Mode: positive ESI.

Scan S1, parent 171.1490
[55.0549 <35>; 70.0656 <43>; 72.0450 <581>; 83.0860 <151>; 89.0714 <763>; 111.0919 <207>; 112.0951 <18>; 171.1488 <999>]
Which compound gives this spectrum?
C9H19N2O+; most likely C9H18N2O as [M+H]+. No structure assigned. Eluted at 7.1 min.
Fragment ions: m/z 55.0549 C4H7+; m/z 70.0656 C4H8N+; m/z 72.0450 C3H6NO+ (loss of C6H13N); m/z 83.0860 C6H11+ (loss of C3H8N2O); m/z 89.0714 C3H9N2O+ (loss of C6H10); m/z 111.0919 C6H11N2+ (loss of C3H8O); m/z 171.1488 precursor
Structure candidates for C9H18N2O [M+H]+, most likely first: 3-Cyclohexyl-1,1-dimethylurea, CN(C)C(=O)NC1CCCCC1, p=28%; something else, p=72%

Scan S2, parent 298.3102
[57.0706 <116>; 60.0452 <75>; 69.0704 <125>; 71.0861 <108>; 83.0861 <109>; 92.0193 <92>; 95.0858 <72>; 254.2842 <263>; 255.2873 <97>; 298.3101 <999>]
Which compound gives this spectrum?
The ion is C19H40NO+. Eluted at 7.1 min.
Fragment ions: m/z 57.0706 C4H9+; m/z 60.0452 C2H6NO+; m/z 69.0704 C5H9+; m/z 71.0861 C5H11+; m/z 83.0861 C6H11+; m/z 95.0858 C7H11+; m/z 254.2842 C17H36N+ (loss of C2H4O); m/z 298.3101 precursor

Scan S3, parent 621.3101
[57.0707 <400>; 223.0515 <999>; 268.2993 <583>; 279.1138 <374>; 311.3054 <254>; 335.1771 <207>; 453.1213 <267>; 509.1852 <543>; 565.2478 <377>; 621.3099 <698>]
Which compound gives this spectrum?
C33H51O7P2+; most likely C33H50O7P2 as [M+H]+. No structure assigned. Eluted at 7.1 min.
Fragment ions: m/z 57.0707 C4H9+; m/z 223.0515 C11H12O3P+; m/z 279.1138 C8H25O6P2+; m/z 335.1771 C19H28O3P+; m/z 509.1852 C25H35O7P2+; m/z 565.2478 C29H43O7P2+ (loss of C4H8); m/z 621.3099 precursor
Structure candidates for C33H50O7P2 [M+H]+, most likely first: CC(C)(C)c1ccc(OP2OCC3(CO2)COP(=O)(Oc2ccc(C(C)(C)C)cc2C(C)(C)C)OC3)c(C(C)(C)C)c1, p=30%; CC(C)(C)c1ccc(OP2(=O)OCC3(CO2)COP(=O)(c2ccc(C(C)(C)C)cc2C(C)(C)C)OC3)c(C(C)(C)C)c1 (in silico), p=3%; something else, p=67%

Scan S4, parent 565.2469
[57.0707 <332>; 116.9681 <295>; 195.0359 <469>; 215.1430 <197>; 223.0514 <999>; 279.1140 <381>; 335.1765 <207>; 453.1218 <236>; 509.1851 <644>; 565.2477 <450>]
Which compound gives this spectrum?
Unassigned. Eluted at 7.0 min.

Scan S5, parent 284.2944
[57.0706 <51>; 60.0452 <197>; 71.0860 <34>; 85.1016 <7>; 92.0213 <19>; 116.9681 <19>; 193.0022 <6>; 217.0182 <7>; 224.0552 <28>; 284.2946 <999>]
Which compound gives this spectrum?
C18H38NO+; most likely C18H37NO as [M+H]+. No structure assigned. Eluted at 6.9 min.
Fragment ions: m/z 57.0706 C4H9+; m/z 60.0452 C2H6NO+; m/z 71.0860 C5H11+; m/z 284.2946 precursor
Structure candidates for C18H37NO [M+H]+, most likely first: N-hexadecylacetamide, CCCCCCCCCCCCCCCCNC(C)=O, p=24%; something else, p=76%

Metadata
Species: Homo sapiens
MS platform: Q-Exactive MS
Study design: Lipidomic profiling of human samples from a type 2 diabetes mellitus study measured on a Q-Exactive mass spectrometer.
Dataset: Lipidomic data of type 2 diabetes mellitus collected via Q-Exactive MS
